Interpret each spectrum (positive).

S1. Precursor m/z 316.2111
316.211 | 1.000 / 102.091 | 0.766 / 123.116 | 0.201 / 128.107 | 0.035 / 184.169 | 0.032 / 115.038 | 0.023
C16H30NO5+; most likely C16H29NO5 as [M+H]+. No structure assigned. Eluted at 2.9 min.
Possible structures for C16H29NO5 [M+H]+ (probability): COC(=O)CCC(=O)OCCN1C(C)(C)CC(O)CC1(C)C 0.11; CC1(C)CC(OC(=O)CCCC(=O)O)CC(C)(C)N1CCO (in silico) 0.03; COC(=O)CCC(=O)OC1CC(C)(C)N(CCO)C(C)(C)C1 (in silico) 0.03; other 0.83
Annotated peaks: m/z 316.211 precursor; m/z 184.169 C11H22NO+; m/z 128.107 C7H14NO+; m/z 123.116 C9H15+; m/z 102.091 C5H12NO+

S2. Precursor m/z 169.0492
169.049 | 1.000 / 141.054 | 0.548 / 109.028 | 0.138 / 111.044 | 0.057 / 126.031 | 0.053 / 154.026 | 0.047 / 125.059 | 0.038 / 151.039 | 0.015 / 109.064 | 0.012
C8H9O4+; most likely C8H8O4 as [M+H]+. No structure assigned. Eluted at 2.9 min.
Possible structures for C8H8O4 [M+H]+ (probability): 2,6-Dimethoxyquinone, COC1=CC(=O)C=C(OC)C1=O 0.30; 2,5-Dimethoxy-1,4-benzoquinone, COC1=CC(=O)C(OC)=CC1=O 0.17; 4,5-dimethoxycyclohexa-3,5-diene-1,2-dione, COC1=CC(=O)C(=O)C=C1OC 0.09; 3,5-dimethoxycyclohexa-3,5-diene-1,2-dione, COC1=CC(=O)C(=O)C(OC)=C1 0.05; other 0.39
Annotated peaks: m/z 169.049 precursor; m/z 141.054 C7H9O3+ (CO lost); m/z 125.059 C7H9O2+ (CO2 lost); m/z 111.044 C6H7O2+ (C2H2O2 lost); m/z 109.028 C6H5O2+ (C2H4O2 lost)

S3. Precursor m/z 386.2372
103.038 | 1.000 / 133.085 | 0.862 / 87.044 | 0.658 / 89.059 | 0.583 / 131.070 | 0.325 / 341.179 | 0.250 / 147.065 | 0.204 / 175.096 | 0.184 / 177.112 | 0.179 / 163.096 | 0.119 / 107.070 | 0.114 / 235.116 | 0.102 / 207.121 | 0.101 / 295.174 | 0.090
C16H36NO9+; most likely C16H32O9 as [M+NH4]+. No structure assigned. Eluted at 3.0 min.
Possible structures for C16H32O9 [M+NH4]+ (probability): CCOC(=O)COCCOCCOCCOCCOCCOCCO 0.14; other 0.86
Annotated peaks: m/z 341.179 C14H29O9+ (C2H7N lost); m/z 295.174 C13H27O7+ (C3H9NO2 lost); m/z 207.121 C9H19O5+; m/z 177.112 C8H17O4+; m/z 175.096 C8H15O4+; m/z 163.096 C7H15O4+; m/z 147.065 C6H11O4+; m/z 133.085 C6H13O3+; m/z 131.070 C6H11O3+; m/z 107.070 C4H11O3+; m/z 103.038 C4H7O3+; m/z 89.059 C4H9O2+; m/z 87.044 C4H7O2+

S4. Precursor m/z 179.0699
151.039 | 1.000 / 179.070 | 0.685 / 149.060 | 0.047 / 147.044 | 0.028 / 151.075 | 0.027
The ion is C10H11O3+. Eluted at 3.0 min.
Annotated peaks: m/z 179.070 precursor; m/z 151.039 C8H7O3+ (C2H4 lost); m/z 149.060 C9H9O2+ (CH2O lost)

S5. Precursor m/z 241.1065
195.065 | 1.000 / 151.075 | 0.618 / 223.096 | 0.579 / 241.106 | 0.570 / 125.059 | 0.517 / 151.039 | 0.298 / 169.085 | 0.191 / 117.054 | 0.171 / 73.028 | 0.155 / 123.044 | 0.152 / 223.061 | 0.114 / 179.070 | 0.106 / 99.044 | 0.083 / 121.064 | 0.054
C12H17O5+; most likely C12H16O5 as [M+H]+. No structure assigned. Eluted at 3.1 min.
Annotated peaks: m/z 241.106 precursor; m/z 223.096 C12H15O4+ (H2O lost); m/z 195.065 C10H11O4+ (C2H6O lost); m/z 179.070 C10H11O3+ (C2H6O2 lost); m/z 169.085 C9H13O3+ (C3H4O2 lost); m/z 151.075 C9H11O2+ (C3H6O3 lost); m/z 151.039 C8H7O3+ (C4H10O2 lost); m/z 125.059 C7H9O2+; m/z 123.044 C7H7O2+; m/z 121.064 C8H9O+; m/z 117.054 C5H9O3+; m/z 99.044 C5H7O2+; m/z 73.028 C3H5O2+

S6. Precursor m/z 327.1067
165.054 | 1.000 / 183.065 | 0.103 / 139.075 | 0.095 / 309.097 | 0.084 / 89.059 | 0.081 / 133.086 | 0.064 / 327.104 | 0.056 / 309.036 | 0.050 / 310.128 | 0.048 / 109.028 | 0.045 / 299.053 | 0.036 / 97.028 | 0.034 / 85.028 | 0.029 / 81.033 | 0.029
The ion is C15H19O8+. Eluted at 3.1 min.
Possible structures for C15H20O9 [M+H-H2O]+ (probability): COc1ccc(C(=O)OCC2OC(O)C(O)C(O)C2O)cc1OC (in silico) 0.11; other 0.89
Annotated peaks: m/z 327.104 precursor; m/z 183.065 C9H11O4+; m/z 165.054 C9H9O3+; m/z 139.075 C8H11O2+; m/z 133.086 C6H13O3+; m/z 109.028 C6H5O2+; m/z 89.059 C4H9O2+

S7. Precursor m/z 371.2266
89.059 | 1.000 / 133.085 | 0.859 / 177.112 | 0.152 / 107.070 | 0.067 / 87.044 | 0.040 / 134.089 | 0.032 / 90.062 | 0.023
The ion is C16H35O9+. Class: Organooxygen compounds. Eluted at 3.1 min.
Annotated peaks: m/z 177.112 C8H17O4+; m/z 133.085 C6H13O3+; m/z 107.070 C4H11O3+; m/z 89.059 C4H9O2+

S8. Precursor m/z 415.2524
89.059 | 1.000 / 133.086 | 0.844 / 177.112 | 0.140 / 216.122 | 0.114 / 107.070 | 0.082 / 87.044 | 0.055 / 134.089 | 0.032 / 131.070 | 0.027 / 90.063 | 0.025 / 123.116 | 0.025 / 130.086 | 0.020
Tentative: Nonaethylene glycol (C18H38O10, [M+H]+), OCCOCCOCCOCCOCCOCCOCCOCCOCCO, or a close isomer. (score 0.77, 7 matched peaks). Eluted at 3.4 min.
Annotated peaks: m/z 177.112 C8H17O4+; m/z 133.086 C6H13O3+; m/z 131.070 C6H11O3+; m/z 107.070 C4H11O3+; m/z 89.059 C4H9O2+; m/z 87.044 C4H7O2+

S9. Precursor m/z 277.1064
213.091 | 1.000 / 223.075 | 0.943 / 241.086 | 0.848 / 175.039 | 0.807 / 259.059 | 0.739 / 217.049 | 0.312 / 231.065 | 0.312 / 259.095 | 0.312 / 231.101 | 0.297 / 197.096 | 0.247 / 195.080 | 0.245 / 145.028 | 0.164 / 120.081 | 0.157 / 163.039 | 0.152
Best formula C15H16O5 as [M+H]+; not identified further. Eluted at 3.4 min.
Annotated peaks: m/z 259.095 C15H15O4+ (H2O lost); m/z 241.086 C15H13O3+ (2 H2O lost); m/z 231.101 C14H15O3+ (CH2O2 lost); m/z 231.065 C13H11O4+ (C2H6O lost); m/z 223.075 C15H11O2+ (3 H2O lost); m/z 217.049 C12H9O4+ (C3H8O lost); m/z 213.091 C14H13O2+ (CH2O2 + H2O lost); m/z 197.096 C14H13O+ (CH4O4 lost); m/z 195.080 C14H11O+ (CH6O4 lost); m/z 175.039 C10H7O3+; m/z 163.039 C9H7O3+; m/z 145.028 C9H5O2+

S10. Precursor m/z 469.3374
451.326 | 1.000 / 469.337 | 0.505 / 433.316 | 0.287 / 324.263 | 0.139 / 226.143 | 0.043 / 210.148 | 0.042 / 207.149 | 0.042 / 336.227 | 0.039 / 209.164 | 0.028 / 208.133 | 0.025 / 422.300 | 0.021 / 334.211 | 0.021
C24H45N4O5+; most likely C24H44N4O5 as [M+H]+. No structure assigned. Eluted at 3.5 min.
Annotated peaks: m/z 469.337 precursor; m/z 451.326 C24H43N4O4+ (H2O lost); m/z 433.316 C24H41N4O3+ (2 H2O lost); m/z 324.263 C18H34N3O2+; m/z 226.143 C12H20NO3+; m/z 210.148 C12H20NO2+; m/z 207.149 C12H19N2O+

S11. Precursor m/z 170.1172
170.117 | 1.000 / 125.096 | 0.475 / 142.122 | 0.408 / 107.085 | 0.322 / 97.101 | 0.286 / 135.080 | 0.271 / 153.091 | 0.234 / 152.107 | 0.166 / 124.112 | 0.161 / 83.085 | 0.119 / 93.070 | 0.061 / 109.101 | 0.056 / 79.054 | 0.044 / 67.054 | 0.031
The ion is C9H16NO2+. Eluted at 3.5 min.
Annotated peaks: m/z 170.117 precursor; m/z 153.091 C9H13O2+ (NH3 lost); m/z 152.107 C9H14NO+ (H2O lost); m/z 142.122 C8H16NO+ (CO lost); m/z 135.080 C9H11O+ (H2O + NH3 lost); m/z 125.096 C8H13O+ (CH3NO lost); m/z 124.112 C8H14N+ (CH2O2 lost); m/z 109.101 C8H13+ (CH3NO2 lost); m/z 107.085 C8H11+ (CH5NO2 lost); m/z 97.101 C7H13+ (C2H3NO2 lost); m/z 93.070 C7H9+ (C2H7NO2 lost); m/z 83.085 C6H11+ (C3H5NO2 lost); m/z 79.054 C6H7+ (C3H9NO2 lost); m/z 67.054 C5H7+

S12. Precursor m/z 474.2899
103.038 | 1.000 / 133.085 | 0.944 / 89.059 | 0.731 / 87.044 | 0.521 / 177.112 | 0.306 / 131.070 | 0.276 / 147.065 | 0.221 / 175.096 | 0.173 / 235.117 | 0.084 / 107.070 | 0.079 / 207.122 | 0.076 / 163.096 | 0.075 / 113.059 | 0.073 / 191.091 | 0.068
C20H44NO11+; most likely C20H40O11 as [M+NH4]+. No structure assigned. Eluted at 3.5 min.
Possible structures for C20H40O11 [M+NH4]+ (probability): CCOC(=O)COCCOCCOCCOCCOCCOCCOCCOCCO (in silico) 0.19; other 0.81
Annotated peaks: m/z 235.117 C10H19O6+; m/z 207.122 C9H19O5+; m/z 191.091 C8H15O5+; m/z 177.112 C8H17O4+; m/z 175.096 C8H15O4+; m/z 163.096 C7H15O4+; m/z 147.065 C6H11O4+; m/z 133.085 C6H13O3+; m/z 131.070 C6H11O3+; m/z 113.059 C6H9O2+; m/z 107.070 C4H11O3+; m/z 103.038 C4H7O3+; m/z 89.059 C4H9O2+; m/z 87.044 C4H7O2+

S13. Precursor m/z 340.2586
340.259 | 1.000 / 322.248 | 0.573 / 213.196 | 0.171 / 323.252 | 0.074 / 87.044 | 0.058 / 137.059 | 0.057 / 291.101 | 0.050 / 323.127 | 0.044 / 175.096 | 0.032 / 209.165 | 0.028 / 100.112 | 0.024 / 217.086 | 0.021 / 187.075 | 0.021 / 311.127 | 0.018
C18H34N3O3+; most likely C18H33N3O3 as [M+H]+. No structure assigned. Eluted at 3.5 min.
Possible structures for C18H33N3O3 [M+H]+ (probability): O=C1CCCCCNC(=O)CCCCC(=O)NCCCCCCN1 (in silico) 0.18; O=C1CCCCCNC(=O)CCCCCNC(=O)CCCCCN1 0.16; other 0.66
Annotated peaks: m/z 340.259 precursor; m/z 322.248 C18H32N3O2+ (H2O lost); m/z 213.196 C12H25N2O+; m/z 209.165 C12H21N2O+; m/z 137.059 C8H9O2+; m/z 100.112 C6H14N+; m/z 87.044 C4H7O2+

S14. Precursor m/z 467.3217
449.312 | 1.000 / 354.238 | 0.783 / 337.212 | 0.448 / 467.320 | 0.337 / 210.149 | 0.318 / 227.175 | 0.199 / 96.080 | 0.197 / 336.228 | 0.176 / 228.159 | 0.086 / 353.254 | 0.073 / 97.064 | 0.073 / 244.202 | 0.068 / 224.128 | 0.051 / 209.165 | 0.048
C24H43N4O5+; most likely C24H42N4O5 as [M+H]+. No structure assigned. Eluted at 3.5 min.
Annotated peaks: m/z 467.320 precursor; m/z 449.312 C24H41N4O4+ (H2O lost); m/z 354.238 C18H32N3O4+; m/z 353.254 C18H33N4O3+; m/z 337.212 C18H29N2O4+; m/z 336.228 C18H30N3O3+; m/z 244.202 C12H26N3O2+; m/z 228.159 C12H22NO3+; m/z 227.175 C12H23N2O2+; m/z 224.128 C12H18NO3+; m/z 210.149 C12H20NO2+; m/z 209.165 C12H21N2O+; m/z 97.064 C6H9O+; m/z 96.080 C6H10N+

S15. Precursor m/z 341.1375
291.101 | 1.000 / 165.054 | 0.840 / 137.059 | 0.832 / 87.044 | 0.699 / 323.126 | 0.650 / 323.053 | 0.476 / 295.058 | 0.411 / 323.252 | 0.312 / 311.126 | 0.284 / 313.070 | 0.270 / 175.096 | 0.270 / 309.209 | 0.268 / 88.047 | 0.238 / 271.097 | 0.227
The ion is C20H21O5+. Eluted at 3.6 min.
Annotated peaks: m/z 323.126 C20H19O4+ (H2O lost); m/z 311.126 C19H19O4+ (CH2O lost); m/z 291.101 C19H15O3+ (CH6O2 lost); m/z 175.096 C8H15O4+; m/z 165.054 C9H9O3+; m/z 137.059 C8H9O2+; m/z 87.044 C4H7O2+

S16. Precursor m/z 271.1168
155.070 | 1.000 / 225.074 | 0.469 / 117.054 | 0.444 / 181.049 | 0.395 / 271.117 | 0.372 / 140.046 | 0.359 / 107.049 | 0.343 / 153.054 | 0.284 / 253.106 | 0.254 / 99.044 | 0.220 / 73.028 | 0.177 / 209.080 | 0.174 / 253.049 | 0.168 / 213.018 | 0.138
Best ion formula, uncertain: C13H19O6+. Eluted at 3.7 min.
Annotated peaks: m/z 271.117 precursor; m/z 253.106 C13H17O5+ (H2O lost); m/z 225.074 C11H13O5+ (C2H6O lost); m/z 209.080 C11H13O4+ (C2H6O2 lost); m/z 181.049 C9H9O4+ (C4H10O2 lost); m/z 155.070 C8H11O3+; m/z 153.054 C8H9O3+; m/z 140.046 C7H8O3+•; m/z 117.054 C5H9O3+; m/z 107.049 C7H7O+; m/z 99.044 C5H7O2+; m/z 73.028 C3H5O2+

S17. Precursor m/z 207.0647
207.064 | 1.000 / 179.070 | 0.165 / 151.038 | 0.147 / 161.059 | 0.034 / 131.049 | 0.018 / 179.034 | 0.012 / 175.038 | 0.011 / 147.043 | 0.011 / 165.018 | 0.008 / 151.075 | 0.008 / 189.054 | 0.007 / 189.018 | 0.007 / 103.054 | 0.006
The ion is C11H11O4+. Eluted at 3.7 min.
Annotated peaks: m/z 207.064 precursor; m/z 189.054 C11H9O3+ (H2O lost); m/z 179.070 C10H11O3+ (CO lost); m/z 179.034 C9H7O4+ (C2H4 lost); m/z 175.038 C10H7O3+ (CH4O lost); m/z 165.018 C8H5O4+ (C3H6 lost); m/z 161.059 C10H9O2+ (CH2O2 lost); m/z 151.075 C9H11O2+ (C2O2 lost); m/z 151.038 C8H7O3+ (C3H4O lost); m/z 147.043 C9H7O2+ (C2H4O2 lost); m/z 131.049 C9H7O+ (C2H4O3 lost)

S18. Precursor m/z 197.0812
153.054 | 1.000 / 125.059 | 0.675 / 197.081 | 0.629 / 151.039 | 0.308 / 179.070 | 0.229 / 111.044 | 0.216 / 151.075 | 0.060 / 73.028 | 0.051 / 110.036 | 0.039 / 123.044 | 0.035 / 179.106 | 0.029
C10H13O4+; most likely C10H12O4 as [M+H]+. No structure assigned. Eluted at 3.7 min.
Annotated peaks: m/z 197.081 precursor; m/z 179.070 C10H11O3+ (H2O lost); m/z 153.054 C8H9O3+ (C2H4O lost); m/z 151.075 C9H11O2+ (CH2O2 lost); m/z 151.039 C8H7O3+ (C2H6O lost); m/z 125.059 C7H9O2+ (C3H4O2 lost); m/z 111.044 C6H7O2+ (C4H6O2 lost); m/z 73.028 C3H5O2+

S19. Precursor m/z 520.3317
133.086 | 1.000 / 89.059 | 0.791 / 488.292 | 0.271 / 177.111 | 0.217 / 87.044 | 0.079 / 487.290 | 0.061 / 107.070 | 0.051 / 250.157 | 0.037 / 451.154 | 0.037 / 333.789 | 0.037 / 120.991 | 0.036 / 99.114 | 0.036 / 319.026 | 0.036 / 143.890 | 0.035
Best structure, with high confidence: undecaethylene glycol, OCCOCCOCCOCCOCCOCCOCCOCCOCCOCCOCCO (C22H46O12, [M+NH4]+). Eluted at 3.8 min.
Possible structures for C22H46O12 [M+NH4]+ (probability): undecaethylene glycol, OCCOCCOCCOCCOCCOCCOCCOCCOCCOCCOCCO 0.92; other 0.08
Annotated peaks: m/z 177.111 C8H17O4+ from *CCOCCOCCOCCO; m/z 133.086 C6H13O3+ from *CCOCCOCCO; m/z 107.070 C4H11O3+ from *OCCOCCO; m/z 89.059 C4H9O2+ from *CCOCCO; m/z 87.044 C4H7O2+

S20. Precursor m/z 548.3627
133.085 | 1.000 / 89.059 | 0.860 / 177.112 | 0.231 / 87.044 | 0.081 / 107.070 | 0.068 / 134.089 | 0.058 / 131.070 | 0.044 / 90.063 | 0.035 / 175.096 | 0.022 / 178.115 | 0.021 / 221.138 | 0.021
C24H54NO12+; most likely C24H50O12 as [M+NH4]+. No structure assigned. Class: Organooxygen compounds. Eluted at 3.8 min.
Possible structures for C24H50O12 [M+NH4]+ (probability): CCOCCOCCOCCOCCOCCOCCOCCOCCOCCOCCOCCO (in silico) 0.13; other 0.87
Annotated peaks: m/z 177.112 C8H17O4+; m/z 133.085 C6H13O3+; m/z 131.070 C6H11O3+; m/z 107.070 C4H11O3+; m/z 89.059 C4H9O2+; m/z 87.044 C4H7O2+

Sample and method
Source given for the study: environmental samples
MS platform: LTQ Orbitrap Elite
Sample metadata: material: sea spray aerosol on filter
Dataset: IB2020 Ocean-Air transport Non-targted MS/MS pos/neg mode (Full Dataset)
